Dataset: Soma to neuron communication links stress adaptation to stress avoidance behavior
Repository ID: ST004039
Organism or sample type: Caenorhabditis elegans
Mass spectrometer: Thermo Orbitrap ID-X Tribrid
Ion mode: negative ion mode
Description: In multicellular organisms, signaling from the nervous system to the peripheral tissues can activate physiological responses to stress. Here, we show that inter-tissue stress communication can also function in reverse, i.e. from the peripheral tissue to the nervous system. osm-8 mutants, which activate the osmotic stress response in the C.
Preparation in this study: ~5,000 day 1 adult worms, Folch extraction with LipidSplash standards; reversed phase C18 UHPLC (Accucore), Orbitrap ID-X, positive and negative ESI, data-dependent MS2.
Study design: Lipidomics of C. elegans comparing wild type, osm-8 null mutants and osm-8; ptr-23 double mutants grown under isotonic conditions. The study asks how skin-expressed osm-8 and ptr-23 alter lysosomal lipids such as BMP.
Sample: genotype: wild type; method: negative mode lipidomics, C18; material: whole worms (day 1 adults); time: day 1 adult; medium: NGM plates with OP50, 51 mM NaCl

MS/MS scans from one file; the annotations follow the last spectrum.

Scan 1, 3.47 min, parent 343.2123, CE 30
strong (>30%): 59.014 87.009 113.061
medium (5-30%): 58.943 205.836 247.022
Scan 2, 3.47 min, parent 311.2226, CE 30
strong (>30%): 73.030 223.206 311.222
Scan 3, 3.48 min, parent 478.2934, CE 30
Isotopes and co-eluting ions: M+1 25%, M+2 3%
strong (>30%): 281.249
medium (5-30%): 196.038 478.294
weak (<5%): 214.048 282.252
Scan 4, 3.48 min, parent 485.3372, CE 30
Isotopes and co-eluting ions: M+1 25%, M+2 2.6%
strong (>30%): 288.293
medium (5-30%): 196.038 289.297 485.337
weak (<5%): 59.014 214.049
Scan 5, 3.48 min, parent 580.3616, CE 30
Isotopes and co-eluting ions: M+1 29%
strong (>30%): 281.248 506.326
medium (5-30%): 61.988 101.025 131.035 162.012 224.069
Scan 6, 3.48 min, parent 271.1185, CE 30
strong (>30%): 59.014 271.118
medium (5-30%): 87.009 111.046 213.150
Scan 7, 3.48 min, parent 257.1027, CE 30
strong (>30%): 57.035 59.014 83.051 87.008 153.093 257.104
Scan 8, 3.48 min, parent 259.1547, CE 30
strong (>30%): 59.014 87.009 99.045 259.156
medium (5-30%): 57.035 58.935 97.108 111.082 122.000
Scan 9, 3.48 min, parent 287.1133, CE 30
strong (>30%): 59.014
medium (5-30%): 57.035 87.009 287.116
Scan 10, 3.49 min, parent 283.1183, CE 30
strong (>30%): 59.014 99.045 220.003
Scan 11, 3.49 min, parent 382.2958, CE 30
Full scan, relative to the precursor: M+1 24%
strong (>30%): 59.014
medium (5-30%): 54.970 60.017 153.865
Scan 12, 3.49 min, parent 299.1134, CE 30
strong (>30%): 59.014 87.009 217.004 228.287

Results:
1 (343.2123): Composition C18H31O6-; not identified further.
Fragment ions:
m/z 59.014 C2H3O2-
m/z 87.009 C3H3O3-
m/z 113.061 C6H9O2-
2 (311.2226): Composition C18H31O4-; not identified further.
Fragment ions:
m/z 73.030 C3H5O2-
m/z 223.206 C15H27O- loss of C3H4O3
m/z 311.222 precursor
3 (478.2934): [M-H]- of LPE 18:1, C23H46NO7P (rule-based lipid annotation).
Fragment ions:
m/z 196.038 C5H11NO5P-
m/z 281.249 C18H33O2-
m/z 478.294 precursor
4 (485.3372): Unassigned.
5 (580.3616): Composition C28H55NO9P-; not identified further.
Fragment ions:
m/z 101.025 C4H5O3-
m/z 131.035 C5H7O4-
m/z 224.069 C7H15NO5P-
m/z 281.248 C18H33O2-
m/z 506.326 C25H49NO7P- loss of C3H6O2
6 (271.1185): Composition C13H19O6-; not identified further.
Fragment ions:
m/z 59.014 C2H3O2-
m/z 87.009 C3H3O3-
m/z 111.046 C6H7O2-
m/z 271.118 precursor
7 (257.1027): Composition C12H17O6-; not identified further.
Fragment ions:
m/z 57.035 C3H5O-
m/z 59.014 C2H3O2-
m/z 83.051 C5H7O-
m/z 87.008 C3H3O3-
m/z 153.093 C9H13O2-
m/z 257.104 precursor
8 (259.1547): Composition C13H23O5-; not identified further.
Fragment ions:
m/z 57.035 C3H5O-
m/z 59.014 C2H3O2-
m/z 87.009 C3H3O3-
m/z 99.045 C5H7O2-
m/z 111.082 C7H11O-
m/z 259.156 precursor
9 (287.1133): Composition C13H19O7-; not identified further.
Fragment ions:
m/z 57.035 C3H5O-
m/z 59.014 C2H3O2-
m/z 87.009 C3H3O3-
m/z 287.116 precursor
10 (283.1183): Composition C14H19O6-; not identified further.
Fragment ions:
m/z 59.014 C2H3O2-
m/z 99.045 C5H7O2-
11 (382.2958): Composition C22H40NO4-; not identified further.
Fragment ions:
m/z 59.014 C2H3O2-
12 (299.1134): Composition C14H19O7-; not identified further.
Fragment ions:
m/z 59.014 C2H3O2-
m/z 87.009 C3H3O3-
